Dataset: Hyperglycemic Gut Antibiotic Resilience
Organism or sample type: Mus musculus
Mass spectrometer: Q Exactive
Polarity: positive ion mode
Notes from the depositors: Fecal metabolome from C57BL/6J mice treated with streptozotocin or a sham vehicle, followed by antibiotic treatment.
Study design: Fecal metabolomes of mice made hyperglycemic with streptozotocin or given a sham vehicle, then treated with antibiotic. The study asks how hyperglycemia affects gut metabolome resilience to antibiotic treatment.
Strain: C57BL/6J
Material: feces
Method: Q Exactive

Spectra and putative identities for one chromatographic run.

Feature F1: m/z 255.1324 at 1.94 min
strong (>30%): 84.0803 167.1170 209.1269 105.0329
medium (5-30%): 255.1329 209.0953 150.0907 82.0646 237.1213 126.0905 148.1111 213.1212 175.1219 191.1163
Composition C12H19N2O4+; not identified further. Likely class: Carboxylic acids and derivatives. May be an in-source fragment.
Peak assignments: 255.1329: precursor; 237.1213: C12H17N2O3+ loss of H2O; 213.1212: C10H17N2O3+ loss of C2H2O; 209.1269: C11H17N2O2+ loss of CH2O2; 191.1163: C11H15N2O+ loss of CH2O2 + H2O; 175.1219: C11H15N2+ loss of CH4O4; 167.1170: C9H15N2O+ loss of C3H4O3; 150.0907: C9H12NO+; 148.1111: C10H14N+; 126.0905: C7H12NO+; 105.0329: C7H5O+; 84.0803: C5H10N+; 82.0646: C5H8N+

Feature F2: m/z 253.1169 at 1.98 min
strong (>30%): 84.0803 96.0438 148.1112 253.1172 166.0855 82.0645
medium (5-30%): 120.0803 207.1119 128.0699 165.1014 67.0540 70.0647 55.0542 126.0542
Composition C12H17N2O4+; not identified further. Likely class: Carboxylic acids and derivatives.
Peak assignments: 253.1172: precursor; 207.1119: C11H15N2O2+ loss of CH2O2; 166.0855: C9H12NO2+ loss of C3H5NO2; 165.1014: C9H13N2O+ loss of C3H4O3; 148.1112: C10H14N+; 128.0699: C6H10NO2+; 126.0542: C6H8NO2+; 120.0803: C8H10N+; 96.0438: C5H6NO+; 84.0803: C5H10N+; 82.0645: C5H8N+; 70.0647: C4H8N+; 67.0540: C5H7+; 55.0542: C4H7+

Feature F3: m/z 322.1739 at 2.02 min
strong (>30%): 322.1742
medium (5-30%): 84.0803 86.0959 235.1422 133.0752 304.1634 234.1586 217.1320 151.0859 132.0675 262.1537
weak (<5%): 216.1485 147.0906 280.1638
Formula C16H23N3O4 ([M+H]+), rings plus double bonds: 7. No structure assigned.
Peak assignments: 322.1742: precursor; 304.1634: C16H22N3O3+ loss of H2O; 280.1638: C14H22N3O3+ loss of C2H2O; 262.1537: C14H20N3O2+ loss of C2H4O2; 235.1422: C13H19N2O2+ loss of C3H5NO2; 234.1586: C13H20N3O+ loss of C3H4O3; 217.1320: C13H17N2O+; 216.1485: C13H18N3+; 151.0859: C8H11N2O+; 147.0906: C9H11N2+; 133.0752: C8H9N2+; 132.0675: C8H8N2+•; 86.0959: C5H12N+; 84.0803: C5H10N+

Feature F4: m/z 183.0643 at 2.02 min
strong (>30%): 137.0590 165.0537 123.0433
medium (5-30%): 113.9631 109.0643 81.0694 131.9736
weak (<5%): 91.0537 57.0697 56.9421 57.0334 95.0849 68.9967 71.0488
Composition C9H11O4+; not identified further.
Peak assignments: 165.0537: C9H9O3+ loss of H2O; 137.0590: C8H9O2+ loss of CH2O2; 123.0433: C7H7O2+ loss of C2H4O2; 109.0643: C7H9O+ loss of C2H2O3; 91.0537: C7H7+ loss of C2H4O4; 81.0694: C6H9+; 57.0334: C3H5O+

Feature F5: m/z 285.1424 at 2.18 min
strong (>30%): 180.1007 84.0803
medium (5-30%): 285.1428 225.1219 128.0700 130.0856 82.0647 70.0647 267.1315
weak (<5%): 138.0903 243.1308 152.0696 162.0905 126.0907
Composition C13H21N2O5+; not identified further.
Peak assignments: 285.1428: precursor; 267.1315: C13H19N2O4+ loss of H2O; 225.1219: C11H17N2O3+ loss of C2H4O2; 180.1007: C10H14NO2+; 138.0903: C8H12NO+; 130.0856: C6H12NO2+; 128.0700: C6H10NO2+; 84.0803: C5H10N+; 82.0647: C5H8N+; 70.0647: C4H8N+

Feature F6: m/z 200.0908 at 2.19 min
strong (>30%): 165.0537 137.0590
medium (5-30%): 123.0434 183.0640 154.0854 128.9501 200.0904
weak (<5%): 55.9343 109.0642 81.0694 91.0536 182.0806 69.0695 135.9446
Composition C9H14NO4+; not identified further.
Peak assignments: 200.0904: precursor; 183.0640: C9H11O4+ loss of NH3; 165.0537: C9H9O3+ loss of H2O + NH3; 154.0854: C8H12NO2+ loss of CH2O2; 137.0590: C8H9O2+ loss of CH5NO2; 123.0434: C7H7O2+ loss of C2H7NO2; 109.0642: C7H9O+ loss of C2H5NO3; 91.0536: C7H7+; 81.0694: C6H9+

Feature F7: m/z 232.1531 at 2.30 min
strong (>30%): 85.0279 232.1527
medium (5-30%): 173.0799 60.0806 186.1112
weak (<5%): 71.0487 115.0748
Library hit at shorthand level: CAR 4:0 | C11H22NO4 | [M]+. Branching and the place of the chain on the backbone are not determined.
Peak assignments: 232.1527: precursor; 173.0799: C8H13O4+ loss of C3H9N; 85.0279: C4H5O2+; 71.0487: C4H7O+; 60.0806: C3H10N+

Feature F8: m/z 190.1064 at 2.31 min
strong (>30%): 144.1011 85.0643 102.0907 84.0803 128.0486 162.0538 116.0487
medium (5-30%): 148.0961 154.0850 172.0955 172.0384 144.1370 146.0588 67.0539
Composition C8H16NO4+; not identified further.
Peak assignments: 172.0955: C8H14NO3+ loss of H2O; 154.0850: C8H12NO2+ loss of 2 H2O; 148.0961: C6H14NO3+ loss of C2H2O; 144.1011: C7H14NO2+ loss of CH2O2; 102.0907: C5H12NO+ loss of C3H4O3; 85.0643: C5H9O+; 84.0803: C5H10N+; 67.0539: C5H7+

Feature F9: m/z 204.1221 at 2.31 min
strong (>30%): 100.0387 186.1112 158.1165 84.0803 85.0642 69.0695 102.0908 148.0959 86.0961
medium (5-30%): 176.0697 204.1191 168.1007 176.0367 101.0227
Composition C9H18NO4+; not identified further.
Peak assignments: 186.1112: C9H16NO3+ loss of H2O; 168.1007: C9H14NO2+ loss of 2 H2O; 158.1165: C8H16NO2+ loss of CH2O2; 148.0959: C6H14NO3+ loss of C3H4O; 102.0908: C5H12NO+; 101.0227: C4H5O3+; 100.0387: C4H6NO2+; 86.0961: C5H12N+; 85.0642: C5H9O+; 84.0803: C5H10N+; 69.0695: C5H9+

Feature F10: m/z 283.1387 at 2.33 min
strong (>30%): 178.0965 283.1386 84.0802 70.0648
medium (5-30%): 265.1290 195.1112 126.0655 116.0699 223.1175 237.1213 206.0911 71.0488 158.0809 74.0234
Ion C12H19N4O4+, likely [M+H]+ of C12H18N4O4; structure open. Likely class: Carboxylic acids and derivatives.
Peak assignments: 283.1386: precursor; 265.1290: C12H17N4O3+ loss of H2O; 223.1175: C10H15N4O2+ loss of C2H4O2; 206.0911: C10H12N3O2+ loss of C2H7NO2; 195.1112: C10H15N2O2+ loss of C2H4N2O2; 178.0965: C9H12N3O+; 158.0809: C7H12NO3+; 126.0655: C5H8N3O+; 116.0699: C5H10NO2+; 84.0802: C5H10N+; 74.0234: C2H4NO2+; 71.0488: C4H7O+; 70.0648: C4H8N+
Candidates for C12H18N4O4 [M+H]+, with the chance of each: CC(=O)NC(CCCNc1nc(C)cc(=O)[nH]1)C(=O)O (in silico): 0.17; not listed: 0.83

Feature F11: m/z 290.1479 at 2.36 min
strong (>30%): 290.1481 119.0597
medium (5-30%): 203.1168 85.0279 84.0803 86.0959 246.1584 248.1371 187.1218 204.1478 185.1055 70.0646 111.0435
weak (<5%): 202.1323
Formula C15H19N3O3 ([M+H]+), rings plus double bonds: 8. No structure assigned.
Peak assignments: 290.1481: precursor; 248.1371: C13H18N3O2+ loss of C2H2O; 246.1584: C14H20N3O+ loss of CO2; 204.1478: C12H18N3+ loss of C3H2O3; 203.1168: C12H15N2O+ loss of C3H5NO2; 202.1323: C12H16N3+ loss of C3H4O3; 187.1218: C12H15N2+; 185.1055: C12H13N2+; 119.0597: C7H7N2+; 111.0435: C6H7O2+; 86.0959: C5H12N+; 85.0279: C4H5O2+; 84.0803: C5H10N+; 70.0646: C4H8N+

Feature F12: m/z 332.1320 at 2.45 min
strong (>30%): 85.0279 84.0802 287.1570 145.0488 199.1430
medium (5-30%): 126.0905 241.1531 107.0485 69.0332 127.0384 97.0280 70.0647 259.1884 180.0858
Composition C14H22NO8+; not identified further.
Peak assignments: 180.0858: C6H14NO5+; 145.0488: C6H9O4+; 127.0384: C6H7O3+; 107.0485: C7H7O+; 97.0280: C5H5O2+; 85.0279: C4H5O2+; 69.0332: C4H5O+
